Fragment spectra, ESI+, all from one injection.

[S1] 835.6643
Large:
146.982 [C2H5NaO4P+]; 652.600; 776.593 [C44H84NNaO6P+ (loss of C3H9N)]
Small:
612.608; 630.620; 835.669 [precursor]
Identity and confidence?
[M+Na]+ of SM 42:2;O2, C47H93N2O6P. (p = 0.95). RT 1402 s.

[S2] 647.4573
Large:
441.292; 647.459 [precursor]
Small:
147.117 [C11H15+]; 189.163 [C14H21+]; 264.268; 265.272; 347.177 [C20H28O3P+]; 385.229; 403.238 [C24H36O3P+]; 591.397 [C38H56O3P+ (loss of C4H8)]
Annotation?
Likely formula C42H63O3P ([M+H]+, ion C42H64O3P+). (p = 0.96). RT 1484 s.
Chance of each structure for C42H63O3P [M+H]+: Irgafos 168, CC(C)(C)c1ccc(OP(Oc2ccc(C(C)(C)C)cc2C(C)(C)C)Oc2ccc(C(C)(C)C)cc2C(C)(C)C)c(C(C)(C)C)c1 (42%); tris(3,5-ditert-butylphenyl) phosphite, CC(C)(C)c1cc(OP(Oc2cc(C(C)(C)C)cc(C(C)(C)C)c2)Oc2cc(C(C)(C)C)cc(C(C)(C)C)c2)cc(C(C)(C)C)c1 (3%); something else (55%)

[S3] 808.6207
Large:
119.086 [C9H11+]; 129.055 [C6H9O3+]; 203.180 [C15H23+]; 350.378 [C24H48N+]; 361.274 [C23H37O3+]; 448.355 [C24H51NO4P+]
Small:
121.101 [C9H13+]; 133.101 [C10H13+]; 184.074 [C5H15NO4P+]; 269.226 [C20H29+]
Annotation?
Ion formula C47H87NO7P+; adduct and structure open. (p = 0.99). RT 1439 s.

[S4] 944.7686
Large:
91.054 [C7H7+]; 95.085 [C7H11+]; 119.086 [C9H11+]; 121.101 [C9H13+]; 131.086 [C10H11+]; 133.101 [C10H13+]; 203.180 [C15H23+]; 313.274 [C19H37O3+]; 599.504 [C39H67O4+]; 623.504 [C41H67O4+]
What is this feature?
Level 3: TG 58:10 | C61H98O6 | [M+NH4]+. Only the total of carbons and double bonds is known. RT 1599 s.

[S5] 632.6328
Large:
252.269 [C17H34N+]; 264.269 [C18H34N+]; 282.279 [C18H36NO+]
Small:
368.389
Annotation?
Ion formula C42H82NO2+; adduct and structure open. (p = 1.00). RT 1511 s.

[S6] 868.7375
Large:
521.490 [C34H65O3+]; 523.488 [C37H63O+]; 595.493 [C36H67O6+]; 623.503 [C41H67O4+]; 851.714 [C55H95O6+ (loss of NH3)]
Small:
311.232; 545.463; 547.464; 597.486 [C39H65O4+]; 599.524 [C36H71O6+]
What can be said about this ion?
Likely formula C55H94O6 ([M+NH4]+, ion C55H98NO6+). Likely class: Glycerolipids. (p = 1.00). RT 1601 s.

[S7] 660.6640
Large:
252.269 [C17H34N+]; 264.268 [C18H34N+]; 282.279 [C18H36NO+]; 292.300 [C20H38N+]
Small:
280.299; 310.310 [C20H40NO+]; 396.419; 642.656; 660.669 [precursor]
Annotation?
Cer 18:1;O2/26:0, C44H87NO3, [M+H-H2O]+; ceramide by its class-specific fragments. Double-bond positions are not determined. RT 1557 s.

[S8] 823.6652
Large:
146.982 [C2H5NaO4P+]; 184.073; 640.600; 764.593 [C43H84NNaO6P+ (loss of C3H9N)]
Small:
600.607; 618.618; 823.668 [precursor]
What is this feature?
Likely formula C46H93N2O6P ([M+Na]+, ion C46H93N2NaO6P+). (p = 0.92). RT 1429 s.

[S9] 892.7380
Large:
95.085 [C7H11+]; 109.101 [C8H13+]; 121.101 [C9H13+]; 123.117 [C9H15+]; 135.117 [C10H15+]; 219.211 [C16H27+]; 237.222 [C16H29O+]; 311.259 [C19H35O3+]; 547.473 [C35H63O4+]; 621.488 [C41H65O4+]
Which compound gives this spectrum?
Lipid: TG 54:8 (C57H94O6, [M+NH4]+). Only the total of carbons and double bonds is known. RT 1577 s.

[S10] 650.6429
Large:
264.268 [C18H34N+]; 282.279 [C18H36NO+]; 632.630
Small:
281.172; 408.151; 417.761; 444.151; 503.284; 563.911; 650.636
What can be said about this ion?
Lipid: Cer 18:1;O2/24:0 (C42H83NO3, [M+H]+). RT 1511 s.

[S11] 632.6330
Large:
252.269 [C17H34N+]; 264.268 [C18H34N+]; 282.279 [C18H36NO+]
Small:
368.389
What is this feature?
Ion formula C42H82NO2+; adduct and structure open. Likely class: Sphingolipids. (p = 1.00). RT 1519 s.

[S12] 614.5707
Large:
119.054; 125.060 [C7H9O2+]; 177.932; 264.268 [C18H34N+]; 313.274 [C19H37O3+]; 341.306 [C21H41O3+]; 352.387; 392.390; 417.965; 544.532 [C33H70NO4+ (loss of C4H6O)]
Which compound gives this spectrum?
Ion formula C37H76NO5+; adduct and structure open. Likely class: Glycerolipids. (p = 0.92). RT 1449 s.

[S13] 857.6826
Large:
281.172 [C14H26NaO4+]; 575.429; 601.444 [C35H62NaO6+]; 857.683 [precursor]
Small:
553.448 [C33H61O6+]; 573.413 [C33H58NaO6+]; 577.519; 579.463 [C35H63O6+]; 599.501; 745.558 [C43H78NaO8+]
What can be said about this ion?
Likely formula C51H94O8 ([M+Na]+, ion C51H94NaO8+). (p = 0.97). RT 1537 s.

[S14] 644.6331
Large:
250.253 [C17H32N+]; 252.269 [C17H34N+]; 264.268 [C18H34N+]; 278.284 [C19H36N+]; 282.279 [C18H36NO+]
Small:
262.253; 268.264; 296.295; 626.624; 644.637 [precursor]
Which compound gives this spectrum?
Cer 18:1;O2/25:1, C43H83NO3, [M+H-H2O]+; ceramide by its class-specific fragments. Double-bond positions are not determined. RT 1488 s.

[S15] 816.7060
Large:
493.411 [C30H55NO4+•]; 519.452; 545.475 [C32H65O6+]; 547.462 [C34H61NO4+•]; 571.460 [C36H61NO4+•]; 573.486 [C37H65O4+]; 781.691 [C51H91NO4+•]; 799.692
Small:
517.425 [C33H57O4+]; 599.533
What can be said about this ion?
Ion formula C51H94NO6+; adduct and structure open. Likely class: Glycerolipids. (p = 0.93). RT 1566 s.

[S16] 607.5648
Large:
95.085 [C7H11+]; 97.101 [C7H13+]; 109.101 [C8H13+]; 123.117 [C9H15+]; 267.268 [C18H35O+]; 607.565 [precursor]
Small:
111.117 [C8H15+]; 137.133 [C10H17+]; 151.148 [C11H19+]; 249.258 [C18H33+]
What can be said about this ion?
Ion formula C39H75O4+; adduct and structure open. (p = 1.00). RT 1505 s.

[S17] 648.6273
Large:
252.268 [C17H34N+]; 264.268 [C18H34N+]; 282.279 [C18H36NO+]; 648.622 [precursor]
Small:
109.898; 231.230; 338.029; 568.030; 603.663; 630.622
Best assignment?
Head-group and chain ions give ceramide: Cer 18:1;O2/24:1, C42H81NO3, [M+H]+. Double-bond positions are not determined. RT 1460 s.

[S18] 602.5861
Large:
250.253 [C17H32N+]; 262.253 [C18H32N+]; 280.263 [C18H34NO+]
Small:
236.237 [C16H30N+]; 264.268 [C18H34N+]; 340.357
Annotation?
Ion formula C40H76NO2+; adduct and structure open. Likely class: Fatty Acyls. (p = 1.00). RT 1419 s.

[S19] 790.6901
Large:
95.085 [C7H11+]; 121.101 [C9H13+]; 135.117 [C10H15+]; 237.221 [C16H29O+]; 311.258 [C19H35O3+]; 493.425 [C31H57O4+]; 519.441 [C33H59O4+]; 521.456 [C33H61O4+]; 545.456 [C35H61O4+]; 547.472 [C35H63O4+]
Which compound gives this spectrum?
Lipid: TG 46:3 (C49H88O6, [M+NH4]+). Only the total of carbons and double bonds is known. RT 1565 s.

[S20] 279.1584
Large:
149.023 [C8H5O3+]
Small:
262.180
Annotation?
Likely formula C16H22O4 ([M+H]+, ion C16H23O4+). (p = 0.91). RT 1454 s.
Chance of each structure for C16H22O4 [M+H]+: Dibutyl phthalate, CCCCOC(=O)c1ccccc1C(=O)OCCCC (29%); Diisobutyl phthalate, CC(C)COC(=O)c1ccccc1C(=O)OCC(C)C (9%); Octyl hydrogen phthalate, CCCCCCCCOC(=O)c1ccccc1C(=O)O (7%); something else (55%)

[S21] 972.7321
Large:
252.269 [C17H34N+]; 264.268 [C18H34N+]; 282.279 [C18H36NO+]; 630.619 [C42H80NO2+]; 632.634 [C42H82NO2+]
Small:
366.372; 384.385 [C24H50NO2+]; 618.619 [C41H80NO2+]; 648.628 [C42H82NO3+]
Which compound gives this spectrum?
Likely formula C54H101NO13 ([M+H]+, ion C54H102NO13+). Likely class: Sphingolipids. (p = 0.99). RT 1427 s.

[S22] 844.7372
Large:
95.085 [C7H11+]; 121.101 [C9H13+]; 135.117 [C10H15+]; 237.221 [C16H29O+]; 311.258 [C19H35O3+]; 521.456 [C33H61O4+]; 545.456 [C35H61O4+]; 547.472 [C35H63O4+]; 573.487 [C37H65O4+]; 575.503 [C37H67O4+]
Annotation?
Lipid: TG 50:4 (C53H94O6, [M+NH4]+). RT 1602 s.

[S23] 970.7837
Large:
91.054 [C7H7+]; 95.085 [C7H11+]; 119.085 [C9H11+]; 121.101 [C9H13+]; 131.086 [C10H11+]; 133.101 [C10H13+]; 203.179 [C15H23+]; 339.289 [C21H39O3+]; 625.519 [C41H69O4+]; 649.518 [C43H69O4+]
What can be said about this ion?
[M+NH4]+ of TG 60:11, C63H100O6 (rule-based lipid annotation). RT 1598 s.

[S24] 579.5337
Large:
95.085 [C7H11+]; 97.101 [C7H13+]; 109.101 [C8H13+]; 123.117 [C9H15+]; 239.237 [C16H31O+]; 579.534 [precursor]
Small:
111.117 [C8H15+]; 137.133 [C10H17+]; 151.148 [C11H19+]; 267.269 [C18H35O+]
What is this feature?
Ion formula C37H71O4+; adduct and structure open. (p = 1.00). RT 1445 s.

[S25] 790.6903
Large:
95.085 [C7H11+]; 121.101 [C9H13+]; 135.117 [C10H15+]; 237.221 [C16H29O+]; 491.409 [C31H55O4+]; 493.425 [C31H57O4+]; 519.440 [C33H59O4+]; 547.472 [C35H63O4+]
Small:
209.190 [C14H25O+]; 573.487 [C37H65O4+]
Best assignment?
Lipid: TG 46:3 (C49H88O6, [M+NH4]+). Only the total of carbons and double bonds is known. RT 1556 s.

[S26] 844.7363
Large:
95.085 [C7H11+]; 109.101 [C8H13+]; 121.101 [C9H13+]; 135.117 [C10H15+]; 237.221 [C16H29O+]; 545.456 [C35H61O4+]; 547.472 [C35H63O4+]; 573.487 [C37H65O4+]; 601.519 [C39H69O4+]
Small:
123.117 [C9H15+]
What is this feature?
Level 3: TG 50:4 | C53H94O6 | [M+NH4]+. Only the total of carbons and double bonds is known. RT 1593 s.

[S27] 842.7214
Large:
95.085 [C7H11+]; 109.101 [C8H13+]; 121.101 [C9H13+]; 135.117 [C10H15+]; 237.221 [C16H29O+]; 311.258 [C19H35O3+]; 519.441 [C33H59O4+]; 545.457 [C35H61O4+]; 547.473 [C35H63O4+]; 571.472 [C37H63O4+]
Annotation?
Level 3: TG 50:5 | C53H92O6 | [M+NH4]+. RT 1576 s.

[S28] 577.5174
Large:
95.085 [C7H11+]; 97.101 [C7H13+]; 109.101 [C8H13+]; 121.101 [C9H13+]; 123.117 [C9H15+]; 135.117 [C10H15+]; 239.237 [C16H31O+]; 265.252 [C18H33O+]; 577.518 [precursor]
Small:
111.117 [C8H15+]
Which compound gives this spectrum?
Ion formula C37H69O4+; adduct and structure open. (p = 1.00). RT 1540 s.

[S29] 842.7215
Large:
95.085 [C7H11+]; 121.101 [C9H13+]; 135.117 [C10H15+]; 203.180 [C15H23+]; 285.242 [C17H33O3+]; 311.258 [C19H35O3+]; 521.456 [C33H61O4+]; 571.472 [C37H63O4+]; 573.487 [C37H65O4+]; 575.503 [C37H67O4+]
What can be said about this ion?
Level 3: TG 50:5 | C53H92O6 | [M+NH4]+. Sum composition; the individual chains are not resolved. RT 1586 s.

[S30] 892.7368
Large:
93.070 [C7H9+]; 95.085 [C7H11+]; 109.101 [C8H13+]; 121.101 [C9H13+]; 135.117 [C10H15+]; 149.133 [C11H17+]; 237.221 [C16H29O+]; 311.258 [C19H35O3+]; 547.472 [C35H63O4+]; 621.488 [C41H65O4+]
What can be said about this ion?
triacylglycerol; TG 54:8; C57H94O6; [M+NH4]+. Only the total of carbons and double bonds is known. RT 1568 s.

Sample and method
Organism or sample type: Homo sapiens
Acquired on: LTQ Orbitrap Velos
Material: cultured cells (lipid extract)
Treatment: Zika virus infection
Method: positive ion mode lipidomics, LC-MS/MS
Strain: Huh7 cell line
Time: 24 h post infection
Data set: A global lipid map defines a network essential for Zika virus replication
